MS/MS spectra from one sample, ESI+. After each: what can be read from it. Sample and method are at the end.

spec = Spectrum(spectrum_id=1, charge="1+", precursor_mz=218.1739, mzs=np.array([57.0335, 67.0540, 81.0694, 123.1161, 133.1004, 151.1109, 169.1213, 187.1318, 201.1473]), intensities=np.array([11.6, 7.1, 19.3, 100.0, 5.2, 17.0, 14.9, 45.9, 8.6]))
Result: The ion is C11H24NO3+. Likely class: Fatty Acyls. Estimated probability 1.00. RT 474 s.
Annotated peaks: 57.0335 C3H5O+; 67.0540 C5H7+; 81.0694 C6H9+; 123.1161 C9H15+ (C2H9NO3 lost); 133.1004 C10H13+ (CH11NO3 lost); 151.1109 C10H15O+ (CH9NO2 lost); 169.1213 C10H17O2+ (CH7NO lost); 187.1318 C10H19O3+ (CH5N lost); 201.1473 C11H21O3+ (NH3 lost)

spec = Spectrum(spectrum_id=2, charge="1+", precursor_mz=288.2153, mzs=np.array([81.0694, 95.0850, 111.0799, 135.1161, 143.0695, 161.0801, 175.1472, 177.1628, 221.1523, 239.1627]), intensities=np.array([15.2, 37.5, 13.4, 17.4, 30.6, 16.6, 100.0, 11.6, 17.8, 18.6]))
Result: The ion is C15H30NO4+. Estimated probability 1.00. RT 470 s.
Annotated peaks: 81.0694 C6H9+; 95.0850 C7H11+; 111.0799 C7H11O+; 135.1161 C10H15+; 143.0695 C7H11O3+; 161.0801 C7H13O4+; 175.1472 C13H19+; 177.1628 C13H21+; 221.1523 C14H21O2+ (CH9NO2 lost); 239.1627 C14H23O3+ (CH7NO lost)

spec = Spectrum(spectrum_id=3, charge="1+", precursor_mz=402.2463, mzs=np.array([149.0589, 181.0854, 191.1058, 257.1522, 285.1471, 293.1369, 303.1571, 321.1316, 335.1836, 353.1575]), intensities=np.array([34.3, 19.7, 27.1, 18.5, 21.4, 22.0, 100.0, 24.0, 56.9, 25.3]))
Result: Ion C20H36NO7+, likely [M+NH4]+ of C20H32O7; structure open. Estimated probability 0.95. RT 491 s.
Annotated peaks: 149.0589 C9H9O2+; 181.0854 C10H13O3+; 191.1058 C12H15O2+; 257.1522 C17H21O2+; 285.1471 C18H21O3+; 303.1571 C18H23O4+ (C2H13NO3 lost); 335.1836 C19H27O5+ (CH9NO2 lost)

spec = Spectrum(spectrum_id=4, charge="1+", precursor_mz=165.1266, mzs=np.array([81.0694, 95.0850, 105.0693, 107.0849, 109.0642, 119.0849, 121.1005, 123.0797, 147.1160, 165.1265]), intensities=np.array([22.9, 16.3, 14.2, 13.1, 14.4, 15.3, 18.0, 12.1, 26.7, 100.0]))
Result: The ion is C11H17O+. Likely class: Organooxygen compounds. Estimated probability 1.00. RT 483 s.
Annotated peaks: 81.0694 C6H9+ (C5H8O lost); 95.0850 C7H11+ (C4H6O lost); 105.0693 C8H9+ (C3H8O lost); 107.0849 C8H11+ (C3H6O lost); 109.0642 C7H9O+ (C4H8 lost); 119.0849 C9H11+ (C2H6O lost); 121.1005 C9H13+ (C2H4O lost); 123.0797 C8H11O+ (C3H6 lost); 147.1160 C11H15+ (H2O lost); 165.1265 precursor

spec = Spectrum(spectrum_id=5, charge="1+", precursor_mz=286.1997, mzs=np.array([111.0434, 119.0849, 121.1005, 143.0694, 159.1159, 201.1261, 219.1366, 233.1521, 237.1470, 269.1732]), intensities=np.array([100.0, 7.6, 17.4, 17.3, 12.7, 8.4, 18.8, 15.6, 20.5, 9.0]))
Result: The ion is C15H28NO4+. Estimated probability 1.00. RT 475 s.
Annotated peaks: 111.0434 C6H7O2+; 119.0849 C9H11+; 121.1005 C9H13+; 143.0694 C7H11O3+; 159.1159 C12H15+; 201.1261 C14H17O+ (CH11NO3 lost); 219.1366 C14H19O2+ (CH9NO2 lost); 233.1521 C15H21O2+ (2 H2O + NH3 lost); 237.1470 C14H21O3+ (CH7NO lost); 269.1732 C15H25O4+ (NH3 lost)

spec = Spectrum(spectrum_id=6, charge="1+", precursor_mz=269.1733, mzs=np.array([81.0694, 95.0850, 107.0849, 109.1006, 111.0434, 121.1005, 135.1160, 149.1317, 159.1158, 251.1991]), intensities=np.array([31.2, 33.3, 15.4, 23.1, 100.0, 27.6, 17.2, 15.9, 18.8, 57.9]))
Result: The ion is C15H25O4+. Estimated probability 1.00. RT 474 s.
Annotated peaks: 81.0694 C6H9+; 95.0850 C7H11+; 107.0849 C8H11+; 109.1006 C8H13+; 111.0434 C6H7O2+; 121.1005 C9H13+; 135.1160 C10H15+; 149.1317 C11H17+; 159.1158 C12H15+

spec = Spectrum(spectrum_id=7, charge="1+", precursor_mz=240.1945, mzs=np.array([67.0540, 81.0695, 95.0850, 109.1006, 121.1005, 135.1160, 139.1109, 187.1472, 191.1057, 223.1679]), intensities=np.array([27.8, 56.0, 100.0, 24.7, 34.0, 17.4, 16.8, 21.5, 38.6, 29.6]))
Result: The ion is C14H26NO2+. Estimated probability 0.99. RT 481 s.
Annotated peaks: 67.0540 C5H7+; 81.0695 C6H9+; 95.0850 C7H11+; 109.1006 C8H13+; 121.1005 C9H13+; 135.1160 C10H15+; 139.1109 C9H15O+; 187.1472 C14H19+ (2 H2O + NH3 lost); 223.1679 C14H23O2+ (NH3 lost)

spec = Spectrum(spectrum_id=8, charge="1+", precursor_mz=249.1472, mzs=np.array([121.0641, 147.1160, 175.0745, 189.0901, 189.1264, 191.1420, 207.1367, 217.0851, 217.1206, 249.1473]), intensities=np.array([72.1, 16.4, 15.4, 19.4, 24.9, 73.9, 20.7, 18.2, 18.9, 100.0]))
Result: The ion is C15H21O3+. Estimated probability 1.00. RT 486 s.
Annotated peaks: 121.0641 C8H9O+; 147.1160 C11H15+; 175.0745 C11H11O2+ (C4H10O lost); 189.0901 C12H13O2+ (C3H8O lost); 189.1264 C13H17O+ (C2H4O2 lost); 191.1420 C13H19O+ (C2H2O2 lost); 207.1367 C13H19O2+ (C2H2O lost); 217.1206 C14H17O2+ (CH4O lost); 249.1473 precursor

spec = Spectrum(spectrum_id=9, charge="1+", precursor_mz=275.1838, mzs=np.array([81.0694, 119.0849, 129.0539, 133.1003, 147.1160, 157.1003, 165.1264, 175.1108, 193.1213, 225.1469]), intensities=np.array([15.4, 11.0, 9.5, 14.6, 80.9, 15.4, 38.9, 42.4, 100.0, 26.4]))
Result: Ion C14H27O5+, likely [M+H]+ of C14H26O5; structure open. Likely class: Fatty Acyls. Estimated probability 1.00. RT 494 s.
Possible structures for C14H26O5 [M+H]+ (probability): dimethyl 3-hydroxydodecanedioate, COC(=O)CCCCCCCCC(O)CC(=O)OC (16%); something else (84%)
Annotated peaks: 81.0694 C6H9+; 119.0849 C9H11+; 129.0539 C6H9O3+; 133.1003 C10H13+; 147.1160 C11H15+; 157.1003 C12H13+; 165.1264 C11H17O+; 175.1108 C12H15O+; 193.1213 C12H17O2+ (C2H10O3 lost); 225.1469 C13H21O3+ (CH6O2 lost)

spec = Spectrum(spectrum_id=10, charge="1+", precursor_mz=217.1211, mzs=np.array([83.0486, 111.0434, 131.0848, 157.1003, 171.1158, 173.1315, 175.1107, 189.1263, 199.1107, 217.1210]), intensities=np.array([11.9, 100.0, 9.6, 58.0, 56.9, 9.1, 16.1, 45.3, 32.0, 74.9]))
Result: The ion is C14H17O2+. Estimated probability 1.00. RT 489 s.
Annotated peaks: 83.0486 C5H7O+; 111.0434 C6H7O2+; 131.0848 C10H11+ (C4H6O2 lost); 157.1003 C12H13+ (C2H4O2 lost); 171.1158 C13H15+ (CH2O2 lost); 173.1315 C13H17+ (CO2 lost); 175.1107 C12H15O+ (C2H2O lost); 189.1263 C13H17O+ (CO lost); 199.1107 C14H15O+ (H2O lost); 217.1210 precursor

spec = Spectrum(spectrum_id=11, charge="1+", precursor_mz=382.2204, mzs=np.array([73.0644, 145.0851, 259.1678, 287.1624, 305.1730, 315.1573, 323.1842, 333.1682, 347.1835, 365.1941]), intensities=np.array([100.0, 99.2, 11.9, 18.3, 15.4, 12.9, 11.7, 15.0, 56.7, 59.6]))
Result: Ion C20H32NO6+, likely [M+NH4]+ of C20H28O6; structure open. Estimated probability 0.99. RT 486 s.
Annotated peaks: 73.0644 C4H9O+; 145.0851 C7H13O3+; 259.1678 C17H23O2+; 287.1624 C18H23O3+ (C2H9NO3 lost); 305.1730 C18H25O4+ (C2H7NO2 lost); 315.1573 C19H23O4+ (CH9NO2 lost); 323.1842 C18H27O5+ (C2H5NO lost); 333.1682 C19H25O5+ (CH7NO lost); 347.1835 C20H27O5+ (H2O + NH3 lost); 365.1941 C20H29O6+ (NH3 lost)

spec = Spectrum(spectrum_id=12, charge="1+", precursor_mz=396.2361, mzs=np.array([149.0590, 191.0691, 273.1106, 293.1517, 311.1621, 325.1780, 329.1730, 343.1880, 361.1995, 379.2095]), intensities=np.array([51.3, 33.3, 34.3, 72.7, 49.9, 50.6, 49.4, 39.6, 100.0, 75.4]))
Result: Ion C21H34NO6+, likely [M+NH4]+ of C21H30O6; structure open. Estimated probability 0.96. RT 477 s.
Annotated peaks: 149.0590 C9H9O2+; 191.0691 C11H11O3+; 293.1517 C20H21O2+; 311.1621 C20H23O3+ (CH11NO3 lost); 325.1780 C21H25O3+ (H9NO3 lost); 329.1730 C20H25O4+ (CH9NO2 lost); 343.1880 C21H27O4+ (2 H2O + NH3 lost); 361.1995 C21H29O5+ (H2O + NH3 lost); 379.2095 C21H31O6+ (NH3 lost)

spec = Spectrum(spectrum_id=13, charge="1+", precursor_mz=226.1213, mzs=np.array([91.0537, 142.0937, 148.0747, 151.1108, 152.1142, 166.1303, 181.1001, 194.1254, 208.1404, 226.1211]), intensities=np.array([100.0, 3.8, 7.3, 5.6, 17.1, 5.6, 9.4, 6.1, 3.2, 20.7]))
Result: The ion is C15H16NO+. Estimated probability 1.00. RT 495 s.
Annotated peaks: 91.0537 C7H7+; 148.0747 C9H10NO+ (C6H6 lost); 181.1001 C14H13+ (CH3NO lost); 226.1211 precursor

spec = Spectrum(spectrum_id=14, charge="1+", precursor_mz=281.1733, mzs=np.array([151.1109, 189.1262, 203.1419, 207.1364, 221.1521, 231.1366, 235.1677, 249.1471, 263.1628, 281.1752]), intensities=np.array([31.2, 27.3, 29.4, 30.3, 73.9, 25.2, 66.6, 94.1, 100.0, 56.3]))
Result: No confident match or formula. RT 501 s.

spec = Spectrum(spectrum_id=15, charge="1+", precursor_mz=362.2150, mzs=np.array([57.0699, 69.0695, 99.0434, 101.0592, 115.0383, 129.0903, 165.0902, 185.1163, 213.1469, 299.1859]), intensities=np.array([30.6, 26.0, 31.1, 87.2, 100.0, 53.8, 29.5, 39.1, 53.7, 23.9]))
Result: Ion C17H32NO7+, likely [M+NH4]+ of C17H28O7; structure open. Estimated probability 0.94. RT 495 s.
Annotated peaks: 57.0699 C4H9+; 69.0695 C5H9+; 99.0434 C5H7O2+; 101.0592 C5H9O2+; 115.0383 C5H7O3+; 129.0903 C7H13O2+; 165.0902 C10H13O2+; 185.1163 C10H17O3+; 213.1469 C12H21O3+

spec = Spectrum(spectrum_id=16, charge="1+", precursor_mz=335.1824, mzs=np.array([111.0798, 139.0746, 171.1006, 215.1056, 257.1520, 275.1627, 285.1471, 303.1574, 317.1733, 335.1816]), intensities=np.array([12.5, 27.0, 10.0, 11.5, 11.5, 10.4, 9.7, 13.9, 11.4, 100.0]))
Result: The ion is C19H27O5+. Estimated probability 1.00. RT 501 s.
Annotated peaks: 111.0798 C7H11O+; 139.0746 C8H11O2+; 171.1006 C9H15O3+; 215.1056 C14H15O2+; 257.1520 C17H21O2+ (C2H6O3 lost); 275.1627 C17H23O3+ (C2H4O2 lost); 285.1471 C18H21O3+ (CH6O2 lost); 303.1574 C18H23O4+ (CH4O lost); 317.1733 C19H25O4+ (H2O lost); 335.1816 precursor

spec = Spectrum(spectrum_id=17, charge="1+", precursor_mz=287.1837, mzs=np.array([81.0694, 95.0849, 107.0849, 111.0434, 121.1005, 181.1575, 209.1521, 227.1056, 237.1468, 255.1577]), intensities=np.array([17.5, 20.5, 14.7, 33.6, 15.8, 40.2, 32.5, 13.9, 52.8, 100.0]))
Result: Ion C15H27O5+, likely [M+H]+ of C15H26O5; structure open. Estimated probability 0.97. RT 484 s.
Possible structures for C15H26O5 [M+H]+ (probability): COC(=O)CCC(=O)CCCCCCCCCC(=O)O (in silico) (6%); 4-oxopentadecanedioic acid, O=C(O)CCCCCCCCCCC(=O)CCC(=O)O (4%); something else (90%)
Annotated peaks: 81.0694 C6H9+; 95.0849 C7H11+; 107.0849 C8H11+; 111.0434 C6H7O2+; 121.1005 C9H13+; 181.1575 C12H21O+; 209.1521 C13H21O2+ (C2H6O3 lost); 237.1468 C14H21O3+ (CH6O2 lost); 255.1577 C14H23O4+ (CH4O lost)

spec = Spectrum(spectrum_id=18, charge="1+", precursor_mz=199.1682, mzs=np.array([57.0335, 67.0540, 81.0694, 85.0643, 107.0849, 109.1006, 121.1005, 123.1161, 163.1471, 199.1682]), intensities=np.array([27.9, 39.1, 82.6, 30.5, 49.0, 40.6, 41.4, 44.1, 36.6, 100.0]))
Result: The ion is C12H23O2+. Estimated probability 1.00. RT 488 s.
Annotated peaks: 57.0335 C3H5O+; 67.0540 C5H7+; 81.0694 C6H9+; 85.0643 C5H9O+; 107.0849 C8H11+ (C4H12O2 lost); 109.1006 C8H13+ (C4H10O2 lost); 121.1005 C9H13+ (C3H10O2 lost); 123.1161 C9H15+ (C3H8O2 lost); 163.1471 C12H19+ (2 H2O lost); 199.1682 precursor

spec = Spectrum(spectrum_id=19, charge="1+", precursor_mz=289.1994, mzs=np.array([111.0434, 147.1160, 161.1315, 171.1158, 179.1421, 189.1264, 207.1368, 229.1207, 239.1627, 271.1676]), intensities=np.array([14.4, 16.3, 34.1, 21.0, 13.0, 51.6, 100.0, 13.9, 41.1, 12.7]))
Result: Ion C15H29O5+, likely [M+H]+ of C15H28O5; structure open. Estimated probability 0.98. RT 496 s.
Annotated peaks: 111.0434 C6H7O2+; 147.1160 C11H15+; 161.1315 C12H17+; 171.1158 C13H15+; 179.1421 C12H19O+; 189.1264 C13H17O+; 207.1368 C13H19O2+ (C2H10O3 lost); 239.1627 C14H23O3+ (CH6O2 lost)

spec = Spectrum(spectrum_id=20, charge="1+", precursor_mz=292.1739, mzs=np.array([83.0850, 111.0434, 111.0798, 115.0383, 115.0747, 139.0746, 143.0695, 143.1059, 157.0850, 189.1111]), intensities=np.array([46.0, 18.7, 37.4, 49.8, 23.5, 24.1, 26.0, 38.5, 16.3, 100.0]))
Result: The ion is C13H26NO6+. Estimated probability 0.99. RT 470 s.
Annotated peaks: 83.0850 C6H11+; 111.0434 C6H7O2+; 111.0798 C7H11O+; 115.0383 C5H7O3+; 115.0747 C6H11O2+; 139.0746 C8H11O2+; 143.0695 C7H11O3+; 143.1059 C8H15O2+; 157.0850 C8H13O3+; 189.1111 C9H17O4+

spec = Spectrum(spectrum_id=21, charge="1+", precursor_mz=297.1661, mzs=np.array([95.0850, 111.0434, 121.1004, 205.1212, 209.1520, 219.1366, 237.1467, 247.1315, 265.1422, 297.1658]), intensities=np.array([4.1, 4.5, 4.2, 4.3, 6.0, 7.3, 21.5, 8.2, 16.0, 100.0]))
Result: Ion C14H26NaO5+, likely [M+Na]+ of C14H26O5; structure open. Likely class: Fatty Acyls. This ion alone may not settle the call. Estimated probability 0.91. RT 493 s.
Annotated peaks: 95.0850 C7H11+; 111.0434 C6H7O2+; 121.1004 C9H13+; 205.1212 C13H17O2+ (CH9NaO3 lost); 209.1520 C13H21O2+ (CH5NaO3 lost); 219.1366 C14H19O2+ (H7NaO3 lost); 237.1467 C14H21O3+ (H5NaO2 lost); 297.1658 precursor

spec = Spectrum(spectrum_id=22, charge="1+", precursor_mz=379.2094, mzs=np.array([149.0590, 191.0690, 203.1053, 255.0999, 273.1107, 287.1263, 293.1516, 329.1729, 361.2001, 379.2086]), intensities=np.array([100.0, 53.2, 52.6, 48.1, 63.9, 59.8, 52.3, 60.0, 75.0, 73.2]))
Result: The ion is C21H31O6+. Estimated probability 1.00. RT 477 s.
Annotated peaks: 149.0590 C9H9O2+; 191.0690 C11H11O3+; 203.1053 C13H15O2+; 293.1516 C20H21O2+ (CH10O4 lost); 329.1729 C20H25O4+ (CH6O2 lost); 379.2086 precursor

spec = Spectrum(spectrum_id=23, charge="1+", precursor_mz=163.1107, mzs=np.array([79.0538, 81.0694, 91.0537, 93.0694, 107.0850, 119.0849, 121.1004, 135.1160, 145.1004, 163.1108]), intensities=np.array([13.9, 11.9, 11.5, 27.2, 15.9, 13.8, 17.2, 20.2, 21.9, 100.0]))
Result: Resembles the [M+H-H2O]+ spectrum of 3-(2-methylpropyl)-3a,4,5,6-tetrahydro-2-benzofuran-1(3h)-one (CC(C)CC1OC(=O)C2=CCCCC21, m/z 177.1274); the precursor differs by -CH2. That gives C11H15O+. The link is tentative. RT 499 s.
Annotated peaks: 79.0538 C6H7+ (C5H8O lost); 81.0694 C6H9+ (C5H6O lost); 91.0537 C7H7+ (C4H8O lost); 93.0694 C7H9+ (C4H6O lost); 107.0850 C8H11+ (C3H4O lost); 119.0849 C9H11+ (C2H4O lost); 121.1004 C9H13+ (C2H2O lost); 135.1160 C10H15+ (CO lost); 145.1004 C11H13+ (H2O lost); 163.1108 precursor

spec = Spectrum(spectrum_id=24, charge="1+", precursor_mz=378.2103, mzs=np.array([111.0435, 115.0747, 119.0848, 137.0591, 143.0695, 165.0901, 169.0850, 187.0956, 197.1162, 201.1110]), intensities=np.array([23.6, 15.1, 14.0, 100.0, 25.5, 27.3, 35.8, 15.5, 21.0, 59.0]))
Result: Ion C17H32NO8+, likely [M+NH4]+ of C17H28O8; structure open. Estimated probability 0.98. RT 496 s.
Annotated peaks: 111.0435 C6H7O2+; 115.0747 C6H11O2+; 119.0848 C9H11+; 137.0591 C8H9O2+; 143.0695 C7H11O3+; 165.0901 C10H13O2+; 169.0850 C9H13O3+; 187.0956 C9H15O4+; 197.1162 C11H17O3+; 201.1110 C10H17O4+

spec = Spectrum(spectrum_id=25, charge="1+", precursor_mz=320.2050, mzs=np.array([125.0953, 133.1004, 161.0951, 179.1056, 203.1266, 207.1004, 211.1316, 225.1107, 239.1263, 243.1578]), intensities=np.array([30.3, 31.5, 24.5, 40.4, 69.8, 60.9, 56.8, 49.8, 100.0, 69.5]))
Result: Ion C15H30NO6+, likely [M+NH4]+ of C15H26O6; structure open. Estimated probability 0.99. RT 493 s.
Annotated peaks: 125.0953 C8H13O+; 133.1004 C10H13+; 161.0951 C11H13O+; 203.1266 C10H19O4+; 207.1004 C12H15O3+; 211.1316 C12H19O3+; 225.1107 C12H17O4+ (C3H13NO2 lost); 239.1263 C13H19O4+ (C2H11NO2 lost); 243.1578 C13H23O4+ (C2H7NO2 lost)

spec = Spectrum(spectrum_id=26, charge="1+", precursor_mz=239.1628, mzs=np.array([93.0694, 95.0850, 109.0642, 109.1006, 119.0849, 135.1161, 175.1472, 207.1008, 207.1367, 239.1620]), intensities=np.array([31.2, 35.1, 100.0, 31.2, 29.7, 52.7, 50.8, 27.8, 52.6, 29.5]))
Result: The ion is C14H23O3+. Estimated probability 1.00. RT 476 s.
Annotated peaks: 93.0694 C7H9+; 95.0850 C7H11+; 109.0642 C7H9O+; 109.1006 C8H13+; 119.0849 C9H11+; 135.1161 C10H15+; 175.1472 C13H19+ (CH2O2 + H2O lost); 207.1367 C13H19O2+ (CH4O lost); 239.1620 precursor

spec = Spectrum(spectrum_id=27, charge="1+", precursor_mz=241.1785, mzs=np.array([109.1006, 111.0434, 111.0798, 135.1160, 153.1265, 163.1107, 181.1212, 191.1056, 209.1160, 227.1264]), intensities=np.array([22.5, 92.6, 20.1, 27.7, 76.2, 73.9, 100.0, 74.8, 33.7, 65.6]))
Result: The ion is C14H25O3+. Estimated probability 0.99. RT 502 s.
Annotated peaks: 109.1006 C8H13+; 111.0434 C6H7O2+; 111.0798 C7H11O+; 135.1160 C10H15+; 153.1265 C10H17O+ (C4H8O2 lost); 163.1107 C11H15O+ (C3H10O2 lost); 181.1212 C11H17O2+ (C3H8O lost)

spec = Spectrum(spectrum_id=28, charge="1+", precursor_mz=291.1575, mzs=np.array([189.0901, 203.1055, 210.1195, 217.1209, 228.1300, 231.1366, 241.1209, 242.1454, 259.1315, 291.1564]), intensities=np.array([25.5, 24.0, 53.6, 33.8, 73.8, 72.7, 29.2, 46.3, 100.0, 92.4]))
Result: The ion is C17H23O4+. Estimated probability 0.99. RT 476 s.
Annotated peaks: 189.0901 C12H13O2+; 203.1055 C13H15O2+ (C4H8O2 lost); 217.1209 C14H17O2+ (C3H6O2 lost); 231.1366 C15H19O2+ (C2H4O2 lost); 241.1209 C16H17O2+ (CH6O2 lost); 259.1315 C16H19O3+ (CH4O lost); 291.1564 precursor

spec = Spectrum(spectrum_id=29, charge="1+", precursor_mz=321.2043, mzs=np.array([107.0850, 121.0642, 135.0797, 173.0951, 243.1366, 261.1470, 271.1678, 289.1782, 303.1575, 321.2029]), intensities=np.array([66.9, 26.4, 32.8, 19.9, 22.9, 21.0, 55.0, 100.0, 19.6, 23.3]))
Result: The ion is C19H29O4+. Estimated probability 1.00. RT 479 s.
Annotated peaks: 107.0850 C8H11+; 121.0642 C8H9O+; 135.0797 C9H11O+; 173.0951 C12H13O+; 243.1366 C16H19O2+ (C3H10O2 lost); 261.1470 C16H21O3+ (C3H8O lost); 271.1678 C18H23O2+ (CH6O2 lost); 289.1782 C18H25O3+ (CH4O lost); 321.2029 precursor

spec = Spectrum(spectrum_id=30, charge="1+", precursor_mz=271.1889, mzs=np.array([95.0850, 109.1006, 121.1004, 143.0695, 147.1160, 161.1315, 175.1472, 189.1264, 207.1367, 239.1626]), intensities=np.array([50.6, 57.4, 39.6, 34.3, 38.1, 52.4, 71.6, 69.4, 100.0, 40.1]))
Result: Ion C15H27O4+, likely [M+H]+ of C15H26O4; structure open. Estimated probability 0.93. RT 484 s.
Annotated peaks: 95.0850 C7H11+; 109.1006 C8H13+; 121.1004 C9H13+; 143.0695 C7H11O3+; 147.1160 C11H15+; 161.1315 C12H17+; 175.1472 C13H19+ (C2H8O4 lost); 189.1264 C13H17O+ (C2H10O3 lost); 207.1367 C13H19O2+ (C2H8O2 lost); 239.1626 C14H23O3+ (CH4O lost)

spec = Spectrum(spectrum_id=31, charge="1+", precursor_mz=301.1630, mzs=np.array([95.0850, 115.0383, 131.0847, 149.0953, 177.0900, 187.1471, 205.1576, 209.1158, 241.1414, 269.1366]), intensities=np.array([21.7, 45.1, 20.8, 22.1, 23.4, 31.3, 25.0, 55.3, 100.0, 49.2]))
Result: Ion C15H25O6+, likely [M+H]+ of C15H24O6; structure open. Estimated probability 0.92. RT 489 s.
Annotated peaks: 95.0850 C7H11+; 115.0383 C5H7O3+; 131.0847 C10H11+; 149.0953 C10H13O+; 187.1471 C14H19+; 205.1576 C14H21O+ (CH4O5 lost); 209.1158 C12H17O3+ (C3H8O3 lost); 241.1414 C13H21O4+ (C2H4O2 lost); 269.1366 C14H21O5+ (CH4O lost)

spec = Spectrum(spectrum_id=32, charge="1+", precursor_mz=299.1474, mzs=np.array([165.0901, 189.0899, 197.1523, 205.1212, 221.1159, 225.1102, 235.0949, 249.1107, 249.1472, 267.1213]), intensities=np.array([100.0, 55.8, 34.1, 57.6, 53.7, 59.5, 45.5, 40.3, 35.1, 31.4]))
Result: Ion C15H23O6+, likely [M+H]+ of C15H22O6; structure open. Estimated probability 0.95. RT 472 s.
Annotated peaks: 165.0901 C10H13O2+; 189.0899 C12H13O2+; 197.1523 C12H21O2+; 205.1212 C13H17O2+ (C2H6O4 lost); 221.1159 C13H17O3+ (C2H6O3 lost); 225.1102 C12H17O4+ (C3H6O2 lost); 235.0949 C13H15O4+ (C2H8O2 lost); 249.1107 C14H17O4+ (CH6O2 lost); 267.1213 C14H19O5+ (CH4O lost)

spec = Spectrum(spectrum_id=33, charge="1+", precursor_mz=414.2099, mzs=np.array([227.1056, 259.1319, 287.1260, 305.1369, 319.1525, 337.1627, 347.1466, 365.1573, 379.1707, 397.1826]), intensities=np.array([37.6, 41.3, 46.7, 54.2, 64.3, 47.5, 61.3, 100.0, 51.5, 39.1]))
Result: Ion C20H32NO8+, likely [M+NH4]+ of C20H28O8; structure open. Estimated probability 0.96. RT 469 s.
Annotated peaks: 227.1056 C15H15O2+; 287.1260 C17H19O4+; 305.1369 C17H21O5+; 319.1525 C18H23O5+ (C2H9NO3 lost); 337.1627 C18H25O6+ (C2H7NO2 lost); 347.1466 C19H23O6+ (CH9NO2 lost); 365.1573 C19H25O7+ (CH7NO lost); 397.1826 C20H29O8+ (NH3 lost)

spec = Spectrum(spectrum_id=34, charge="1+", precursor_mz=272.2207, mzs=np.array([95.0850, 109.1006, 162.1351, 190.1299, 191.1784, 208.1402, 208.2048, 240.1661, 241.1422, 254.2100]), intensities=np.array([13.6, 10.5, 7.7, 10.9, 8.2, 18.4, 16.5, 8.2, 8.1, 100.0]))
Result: Ion C15H30NO3+, likely [M+H]+ of C15H29NO3; structure open. Estimated probability 0.87. RT 497 s.
Annotated peaks: 95.0850 C7H11+; 109.1006 C8H13+; 191.1784 C14H23+ (CH7NO3 lost); 208.2048 C14H26N+ (CH2O2 + H2O lost); 254.2100 C15H28NO2+ (H2O lost)

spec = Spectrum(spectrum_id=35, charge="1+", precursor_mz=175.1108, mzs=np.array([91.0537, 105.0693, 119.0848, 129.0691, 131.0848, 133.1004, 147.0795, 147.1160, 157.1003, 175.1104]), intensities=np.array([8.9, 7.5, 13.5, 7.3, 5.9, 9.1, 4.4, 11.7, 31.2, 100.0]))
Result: The ion is C12H15O+. May be an in-source fragment. Estimated probability 1.00. RT 488 s.
Annotated peaks: 91.0537 C7H7+ (C5H8O lost); 105.0693 C8H9+ (C4H6O lost); 119.0848 C9H11+ (C3H4O lost); 129.0691 C10H9+ (C2H6O lost); 131.0848 C10H11+ (C2H4O lost); 133.1004 C10H13+ (C2H2O lost); 147.0795 C10H11O+ (C2H4 lost); 147.1160 C11H15+ (CO lost); 157.1003 C12H13+ (H2O lost); 175.1104 precursor

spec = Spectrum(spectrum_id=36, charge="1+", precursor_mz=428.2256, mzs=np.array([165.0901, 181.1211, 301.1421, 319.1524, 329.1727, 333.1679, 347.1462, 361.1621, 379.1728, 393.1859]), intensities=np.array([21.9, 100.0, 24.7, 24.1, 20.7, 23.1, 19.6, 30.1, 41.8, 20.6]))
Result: Ion C21H34NO8+, likely [M+NH4]+ of C21H30O8; structure open. Estimated probability 0.96. RT 485 s.
Annotated peaks: 165.0901 C10H13O2+; 181.1211 C11H17O2+; 301.1421 C18H21O4+; 319.1524 C18H23O5+; 329.1727 C20H25O4+ (CH9NO4 lost); 333.1679 C19H25O5+ (C2H9NO3 lost); 347.1462 C19H23O6+ (C2H11NO2 lost); 361.1621 C20H25O6+ (CH9NO2 lost); 379.1728 C20H27O7+ (CH7NO lost)

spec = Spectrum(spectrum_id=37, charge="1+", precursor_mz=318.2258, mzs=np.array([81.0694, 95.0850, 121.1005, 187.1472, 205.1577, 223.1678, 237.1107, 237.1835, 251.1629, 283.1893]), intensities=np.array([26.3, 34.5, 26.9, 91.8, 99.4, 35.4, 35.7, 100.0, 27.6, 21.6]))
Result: Ion C16H32NO5+, likely [M+NH4]+ of C16H28O5; structure open. Estimated probability 0.97. RT 488 s.
Annotated peaks: 81.0694 C6H9+; 95.0850 C7H11+; 121.1005 C9H13+; 187.1472 C14H19+; 205.1577 C14H21O+; 223.1678 C14H23O2+ (C2H9NO3 lost); 237.1835 C15H25O2+ (CH7NO3 lost); 251.1629 C15H23O3+ (CH9NO2 lost); 283.1893 C16H27O4+ (H2O + NH3 lost)

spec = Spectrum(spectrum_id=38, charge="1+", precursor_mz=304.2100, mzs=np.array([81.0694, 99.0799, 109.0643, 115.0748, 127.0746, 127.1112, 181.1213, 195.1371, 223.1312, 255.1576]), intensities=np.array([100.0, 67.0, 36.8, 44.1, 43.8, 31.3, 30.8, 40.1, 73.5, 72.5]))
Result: Ion C15H30NO5+, likely [M+NH4]+ of C15H26O5; structure open. Estimated probability 0.90. RT 500 s.
Annotated peaks: 81.0694 C6H9+; 99.0799 C6H11O+; 109.0643 C7H9O+; 115.0748 C6H11O2+; 127.0746 C7H11O2+; 127.1112 C8H15O+; 195.1371 C12H19O2+; 223.1312 C13H19O3+ (C2H11NO2 lost); 255.1576 C14H23O4+ (CH7NO lost)

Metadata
Listed for the study as a whole: environmental samples, Synechococcus
Instrument: Q Exactive Plus
Study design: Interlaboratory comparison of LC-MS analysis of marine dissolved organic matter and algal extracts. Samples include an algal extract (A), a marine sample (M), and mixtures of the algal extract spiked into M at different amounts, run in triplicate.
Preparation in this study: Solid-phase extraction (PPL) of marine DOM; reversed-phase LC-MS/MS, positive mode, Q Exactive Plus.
Sample: method: positive mode MS2, Q Exactive Plus; material: marine dissolved organic matter mixed with algal extract
Title: DOM Inter-Laboratory-LCMS-2021-Lab030
